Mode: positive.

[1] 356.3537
++++ [over 60%]: m/z 356.3526 [C22H46NO2+ (precursor)]
+++ [25 to 60%]: m/z 314.3416 [C20H44NO+] 338.3417 [C22H44NO+] 300.3260 [C19H42NO+]
++ [5 to 25%]: m/z 326.3417 [C21H44NO+] 296.3311 [C20H42N+] 282.3155 [C19H40N+] 308.3313 [C21H42N+] 295.2992 [C20H39O+] 97.1012 [C7H13+] 310.3475 [C21H44N+] 100.0758 [C5H10NO+]
+ [up to 5%]: m/z 328.3574 [C21H46NO+] 300.1821 299.1778 111.1169 [C8H15+] 312.3252 [C20H42NO+] 103.0753 95.0855 104.0708 109.1009 324.3264
ID: Likely formula C22H45NO2 ([M+H]+, ion C22H46NO2+). tR 34.9 min.

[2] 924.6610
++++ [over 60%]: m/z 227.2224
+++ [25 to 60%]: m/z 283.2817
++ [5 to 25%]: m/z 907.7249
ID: Not annotated. tR 36.0 min.

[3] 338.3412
++++ [over 60%]: m/z 338.3416 [C22H44NO+ (precursor)]
+++ [25 to 60%]: m/z 321.3153 [C22H41O+] 303.3045 [C22H39+]
++ [5 to 25%]: m/z 97.1012 [C7H13+] 111.1169 [C8H15+] 135.1168 [C10H15+] 95.0856 [C7H11+] 114.0914 [C6H12NO+] 109.1012 [C8H13+] 149.1325 [C11H17+] 128.1070 [C7H14NO+] 163.1481 [C12H19+] 121.1012 [C9H13+] 123.1168 [C9H15+] 142.1225 [C8H16NO+] 100.0758 [C5H10NO+] 156.1383 [C9H18NO+]
+ [up to 5%]: m/z 170.1539 [C10H20NO+] 139.1118 [C9H15O+] 125.1325 [C9H17+] 125.0961 [C8H13O+] 111.0805 [C7H11O+] 198.1852 [C12H24NO+] 177.1637 [C13H21+] 184.1696 [C11H22NO+] 226.2165 [C14H28NO+] 137.1324 [C10H17+] 153.1273 [C10H17O+]
ID: C22H43NO, seen as [M+H]+: FA 22:1 amide. tR 39.3 min.

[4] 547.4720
++++ [over 60%]: m/z 95.0856 [C7H11+] 121.1011 [C9H13+] 109.1011 [C8H13+]
+++ [25 to 60%]: m/z 135.1167 [C10H15+] 547.4723 [C35H63O4+ (precursor)] 97.1012 [C7H13+] 123.1168 [C9H15+] 93.0699 [C7H9+]
++ [5 to 25%]: m/z 149.1326 [C11H17+] 107.0855 [C8H11+] 111.1167 [C8H15+] 137.1324 [C10H17+] 111.0805 [C7H11O+] 163.1484 [C12H19+] 219.2107 [C16H27+] 97.0650 [C6H9O+] 139.1114 [C9H15O+] 151.1478 [C11H19+] 125.0963 [C8H13O+] 237.2211 [C16H29O+] 140.1431 99.0808 [C6H11O+] 137.0962 [C9H13O+] 123.0800 [C8H11O+] 191.1795 [C14H23+] 91.0542 [C7H7+] 238.2146 133.1026
ID: Likely formula C35H64O5 ([M+H-H2O]+, ion C35H63O4+). tR 40.0 min.

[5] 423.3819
++++ [over 60%]: m/z 125.0596 [C7H9O2+] 109.1011 [C8H13+] 123.1168 [C9H15+] 423.3864 [C27H51O3+ (precursor)] 377.3774 [C26H49O+] 391.3678 332.3311
+++ [25 to 60%]: m/z 95.0855 [C7H11+] 97.1011 [C7H13+] 121.1011 [C9H13+] 107.0854 [C8H11+] 151.1118 [C10H15O+] 111.1168 [C8H15+] 149.1322 [C11H17+] 153.0909 [C9H13O2+] 137.1324 [C10H17+] 167.1064 [C10H15O2+] 405.3735 [C27H49O2+] 349.3581 140.1432
++ [5 to 25%]: m/z 163.1481 [C12H19+] 99.0916 151.1481 [C11H19+] 135.1165 [C10H15+] 195.1378 [C12H19O2+] 209.1533 [C13H21O2+] 181.1223 [C11H17O2+] 139.0753 [C8H11O2+]
ID: Level 4: C27H51O3+. tR 40.3 min.

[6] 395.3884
++++ [over 60%]: m/z 109.1011 [C8H13+] 123.1168 [C9H15+] 97.1012 [C7H13+] 111.1169 [C8H15+] 151.1479 [C11H19+]
+++ [25 to 60%]: m/z 95.0855 [C7H11+] 137.1323 [C10H17+] 191.1793 [C14H23+] 149.1324 [C11H17+] 165.1636 [C12H21+] 125.1324 [C9H17+]
++ [5 to 25%]: m/z 377.3770 [C26H49O+] 127.1119 [C8H15O+] 121.1012 [C9H13+] 253.2518 [C17H33O+] 163.1483 [C12H19+] 335.3299 [C23H43O+] 135.1167 [C10H15+] 211.2051 [C14H27O+] 309.3143 [C21H41O+] 193.1946 [C14H25+] 352.3578 169.1589 [C11H21O+] 179.1791 [C13H23+] 233.2264 225.2208 [C15H29O+] 177.1638 [C13H21+] 267.2682 [C18H35O+]
ID: Likely formula C26H50O2 ([M+H]+, ion C26H51O2+). tR 35.0 min.

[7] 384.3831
++++ [over 60%]: m/z 366.3730 [C24H48NO+] 324.3622 [C22H46N+]
+++ [25 to 60%]: m/z 384.3851 [C24H50NO2+ (precursor)]
++ [5 to 25%]: m/z 323.3307 [C22H43O+] 356.3839 103.0754 [C5H11O2+]
+ [up to 5%]: m/z 354.3733 298.3466
ID: Likely formula C24H49NO2 ([M+H]+, ion C24H50NO2+). tR 45.0 min.

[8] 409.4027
++++ [over 60%]: m/z 109.1011 [C8H13+] 123.1167 [C9H15+] 97.1011 [C7H13+] 111.1168 [C8H15+] 95.0855 [C7H11+]
+++ [25 to 60%]: m/z 137.1322 [C10H17+] 151.1480 [C11H19+] 125.1324 [C9H17+] 165.1634 [C12H21+]
++ [5 to 25%]: m/z 367.2254 143.0815 141.1269 [C9H17O+] 163.1478 [C12H19+] 149.1323 [C11H17+] 179.1793 [C13H23+] 191.1788 [C14H23+] 127.1113 [C8H15O+] 121.1010 [C9H13+] 99.0804 [C6H11O+] 391.3949 [C27H51O+] 135.1165 [C10H15+] 177.1634 [C13H21+] 201.1596 107.0856 [C8H11+] 163.1114 193.1947 [C14H25+] 113.0960 [C7H13O+] 125.0959 [C8H13O+]
ID: Likely formula C27H52O2 ([M+H]+, ion C27H53O2+). tR 36.9 min.

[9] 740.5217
++++ [over 60%]: m/z 486.3700 [C27H53NO4P+] 388.3931 [C27H50N+] 165.1272 [C11H17O+]
+++ [25 to 60%]: m/z 113.0960 [C7H13O+] 95.0855 [C7H11+] 292.2994 [C20H38N+] 149.0958 [C10H13O+] 121.1010 [C9H13+] 140.1432 [C9H18N+] 351.2525 [C21H35O4+] 107.0854 [C8H11+] 184.0730 [C5H15NO4P+] 135.1166 [C10H15+]
++ [5 to 25%]: m/z 93.0697 [C7H9+] 147.1167 [C11H15+] 109.1012 [C8H13+] 390.2767 131.0853 [C10H11+] 339.2885 [C21H39O3+] 91.0542 [C7H7+] 119.0853 [C9H11+] 255.1586 [C14H23O4+] 133.1012 [C10H13+] 97.0648 [C6H9O+] 105.0699 [C8H9+] 277.2158 [C18H29O2+] 206.1535 [C13H20NO+] 259.2044 [C18H27O+]
ID: The ion is C41H75NO8P+. tR 44.3 min.

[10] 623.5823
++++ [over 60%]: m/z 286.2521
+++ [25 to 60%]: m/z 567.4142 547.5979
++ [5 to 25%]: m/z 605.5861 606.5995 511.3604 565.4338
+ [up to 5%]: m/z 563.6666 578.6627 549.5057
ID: No annotation. tR 42.9 min.

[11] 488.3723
++++ [over 60%]: m/z 233.1535 [C15H21O2+] 251.1639 [C15H23O3+]
+++ [25 to 60%]: m/z 205.1585 [C14H21O+]
++ [5 to 25%]: m/z 191.1429 [C13H19O+] 149.0959 [C10H13O+] 209.1534 [C13H21O2+] 135.0802 [C9H11O+] 195.1379 [C12H19O2+] 345.2054 [C21H29O4+] 163.1480 [C12H19+] 215.1431 [C15H19O+] 149.1324 [C11H17+] 187.1480 [C14H19+] 177.0909 [C11H13O2+] 453.3359 [C30H45O3+] 163.0752 [C10H11O2+] 181.0856 [C10H13O3+] 165.1638 [C12H21+] 167.0703 [C9H11O3+] 121.1011 [C9H13+] 163.1116 [C11H15O+] 135.1167 [C10H15+] 123.0804 [C8H11O+] 139.0755 [C8H11O2+] 153.1271 [C10H17O+]
+ [up to 5%]: m/z 109.1012 [C8H13+] 177.1642 [C13H21+] 219.0649 [C12H11O4+]
ID: Likely formula C30H46O4 ([M+NH4]+, ion C30H50NO4+). tR 32.8 min.

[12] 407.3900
++++ [over 60%]: m/z 123.1166 [C9H15+] 109.1010 [C8H13+] 349.3459 [C24H45O+]
+++ [25 to 60%]: m/z 365.3774 [C25H49O+] 95.0854 [C7H11+] 137.1322 [C10H17+] 389.3780 [C27H49O+] 136.0754 111.1168 [C8H15+] 151.1479 [C11H19+] 97.1011 [C7H13+]
++ [5 to 25%]: m/z 165.1633 [C12H21+] 121.1009 [C9H13+] 149.1322 [C11H17+] 388.3569 125.1323 [C9H17+] 111.0804 [C7H11O+] 163.1478 [C12H19+] 135.1168 [C10H15+] 137.0953 [C9H13O+] 179.1791 [C13H23+] 127.1116 [C8H15O+] 99.0803 [C6H11O+] 191.1785 [C14H23+] 113.0961 [C7H13O+] 123.0804 [C8H11O+] 253.1429 139.1115 [C9H15O+]
ID: Likely formula C27H50O2 ([M+H]+, ion C27H51O2+). tR 37.4 min.

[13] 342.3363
++++ [over 60%]: m/z 342.3364 [C21H44NO2+ (precursor)] 314.3416 [C20H44NO+]
+++ [25 to 60%]: m/z 324.3261 [C21H42NO+]
ID: Likely formula C21H43NO2 ([M+H]+, ion C21H44NO2+). tR 33.3 min.

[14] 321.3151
++++ [over 60%]: m/z 321.3150 [C22H41O+ (precursor)]
++ [5 to 25%]: m/z 303.3045 [C22H39+] 97.1012 [C7H13+] 95.0856 [C7H11+] 109.1012 [C8H13+] 111.1169 [C8H15+] 123.1168 [C9H15+] 135.1168 [C10H15+]
+ [up to 5%]: m/z 121.1012 [C9H13+] 149.1324 [C11H17+] 137.1324 [C10H17+] 125.1325 [C9H17+] 265.0623 163.1480 [C12H19+] 111.0805 [C7H11O+] 97.0649 [C6H9O+] 151.1480 [C11H19+] 177.1637 [C13H21+] 107.0856 [C8H11+] 125.0960 [C8H13O+] 191.1792 [C14H23+] 219.2108 [C16H27+] 207.2104 [C15H27+] 233.2261 [C17H29+] 205.1952 [C15H25+] 139.1114 [C9H15O+] 93.0699 [C7H9+] 247.2417 [C18H31+]
ID: Level 3: related to the [M+H-H2O]+ ion of Lactobacillic acid, CCCCCCC1CC1CCCCCCCCCC(=O)O, with +C3H6 (+42.0470 Da). That gives C22H41O+. tR 39.4 min.

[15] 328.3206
++++ [over 60%]: m/z 298.3102 [C19H40NO+]
+++ [25 to 60%]: m/z 328.3216 [C20H42NO2+ (precursor)]
++ [5 to 25%]: m/z 280.2996 [C19H38N+]
+ [up to 5%]: m/z 97.1011 [C7H13+] 310.3102 [C20H40NO+]
ID: Likely formula C20H41NO2 ([M+H]+, ion C20H42NO2+). tR 33.8 min.
Candidates for C20H41NO2 [M+H]+, with the chance of each: 0.24 NAE 18:0, CCCCCCCCCCCCCCCCCC(=O)NCCO; 0.03 N,N-Dimethylsphingosine, CCCCCCCCCCCCCC=CC(O)C(CO)N(C)C; 0.73 none of these

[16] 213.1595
++++ [over 60%]: m/z 153.1385 [C9H17N2+] 213.1595 [C11H21N2O2+ (precursor)]
+++ [25 to 60%]: m/z 98.0965 [C6H12N+] 112.1121 [C7H14N+]
++ [5 to 25%]: m/z 138.1276 [C9H16N+] 96.0808 [C6H10N+]
ID: Likely formula C11H20N2O2 ([M+H]+, ion C11H21N2O2+). tR 38.1 min.

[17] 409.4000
++++ [over 60%]: m/z 109.1011 [C8H13+] 123.1167 [C9H15+] 95.0855 [C7H11+]
+++ [25 to 60%]: m/z 111.1168 [C8H15+] 97.1012 [C7H13+] 151.1480 [C11H19+] 137.1322 [C10H17+] 125.1325 [C9H17+]
++ [5 to 25%]: m/z 165.1633 [C12H21+] 149.1326 [C11H17+] 163.1481 [C12H19+] 391.3952 [C27H51O+] 121.1011 [C9H13+] 191.1795 [C14H23+] 127.1114 [C8H15O+] 135.1172 [C10H15+] 125.0959 [C8H13O+] 179.1794 [C13H23+] 107.0854 [C8H11+] 353.2624 141.1264 [C9H17O+] 177.1640 [C13H21+] 139.0754 126.0545 205.1953 [C15H25+] 99.0805 [C6H11O+] 373.3856 111.0803 [C7H11O+]
ID: Likely formula C27H52O2 ([M+H]+, ion C27H53O2+). tR 38.0 min.

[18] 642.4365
++++ [over 60%]: m/z 91.0542 [C7H7+]
++ [5 to 25%]: m/z 129.0543 [C6H9O3+] 111.0439 [C6H7O2+] 105.0333 [C7H5O+] 413.3255 [C24H45O5+]
+ [up to 5%]: m/z 267.2675 [C18H35O+] 251.0907 328.3554
ID: Likely formula C38H56O7 ([M+NH4]+, ion C38H60NO7+). tR 45.4 min.
Candidates for C38H56O7 [M+NH4]+, with the chance of each: 0.07 CCCCCCCCCCCCCCCCCC(=O)OCC(O)C1OC(c2ccccc2)OC2COC(c3ccccc3)OC21; 0.04 CC(C)CCCCCCCCCCCCCCC(=O)OCC(O)C1OC(c2ccccc2)OC2COC(c3ccccc3)OC21; 0.89 none of these

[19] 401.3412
++++ [over 60%]: m/z 383.3307 [C27H43O+] 401.3406 [C27H45O2+ (precursor)]
+++ [25 to 60%]: m/z 365.3203 [C27H41+]
++ [5 to 25%]: m/z 175.1117 [C12H15O+] 95.0856 [C7H11+] 189.1272 [C13H17O+] 271.2056 [C19H27O+] 257.1898 [C18H25O+] 229.1587 [C16H21O+] 109.1012 [C8H13+] 355.3358 [C26H43+] 329.2836 [C23H37O+] 325.2887 [C24H37+] 217.1586 [C15H21O+] 203.1429 [C14H19O+] 247.2418 [C18H31+] 97.1012 [C7H13+] 123.1168 [C9H15+] 135.1168 [C10H15+] 159.1168 [C12H15+] 111.1169 [C8H15+] 121.1012 [C9H13+] 177.1274 [C12H17O+] 147.1167 [C11H15+] 145.1011 [C11H13+] 133.1011 [C10H13+] 149.0960 [C10H13O+] 253.1951
ID: The ion is C27H45O2+. tR 36.3 min.

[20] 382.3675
++++ [over 60%]: m/z 354.3732 [C23H48NO+] 382.3680 [C24H48NO2+ (precursor)]
++ [5 to 25%]: m/z 340.3577 [C22H46NO+]
+ [up to 5%]: m/z 323.2256 341.2363
ID: The ion is C24H48NO2+. tR 33.4 min.

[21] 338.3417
++++ [over 60%]: m/z 338.3415 [C22H44NO+ (precursor)]
++ [5 to 25%]: m/z 321.3152 [C22H41O+] 303.3045 [C22H39+] 97.1012 [C7H13+] 135.1168 [C10H15+] 111.1169 [C8H15+] 95.0856 114.0913 [C6H12NO+] 149.1324 [C11H17+] 109.1012 [C8H13+] 128.1069 [C7H14NO+] 121.1012 [C9H13+] 163.1481 [C12H19+] 142.1226 [C8H16NO+]
+ [up to 5%]: m/z 100.0757 123.1168 [C9H15+] 156.1383 [C9H18NO+] 111.0804 170.1538 [C10H20NO+] 153.1274 [C10H17O+] 177.1636 [C13H21+] 198.1851 [C12H24NO+] 184.1694 [C11H22NO+] 125.1325 [C9H17+] 125.0961 240.2320 [C15H30NO+] 139.1116 [C9H15O+] 254.2478 [C16H32NO+]
ID: [M+H]+ of FA 22:1 amide, C22H43NO; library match, given at the level the spectrum supports. tR 41.4 min.

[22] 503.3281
++++ [over 60%]: m/z 347.1769 [C20H28O3P+] 391.2031 [C22H32O4P+]
+++ [25 to 60%]: m/z 447.2655 [C26H40O4P+] 291.1140 [C16H20O3P+]
++ [5 to 25%]: m/z 403.2394 [C24H36O3P+] 441.2912 385.2290 329.1661 151.1117 [C10H15O+] 503.3290 [C30H48O4P+ (precursor)] 335.1399 [C18H24O4P+]
+ [up to 5%]: m/z 215.0826 [C10H16O3P+] 241.0986
ID: Likely formula C30H47O4P ([M+H]+, ion C30H48O4P+). tR 34.8 min.
Candidates for C30H47O4P [M+H]+, with the chance of each: 0.42 bis(2,4-ditert-butylphenyl) 2-hydroxyethyl phosphite, CC(C)(C)c1ccc(OP(OCCO)Oc2ccc(C(C)(C)C)cc2C(C)(C)C)c(C(C)(C)C)c1; 0.58 none of these

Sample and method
Species: Homo sapiens
Mass spectrometer: LTQ Orbitrap Velos
This injection: treatment: mock infection; material: primary human airway epithelial cells; method: lipidomics LC-MS/MS positive mode, HSS T3 column, LTQ Orbitrap Velos; time: 36 h
Data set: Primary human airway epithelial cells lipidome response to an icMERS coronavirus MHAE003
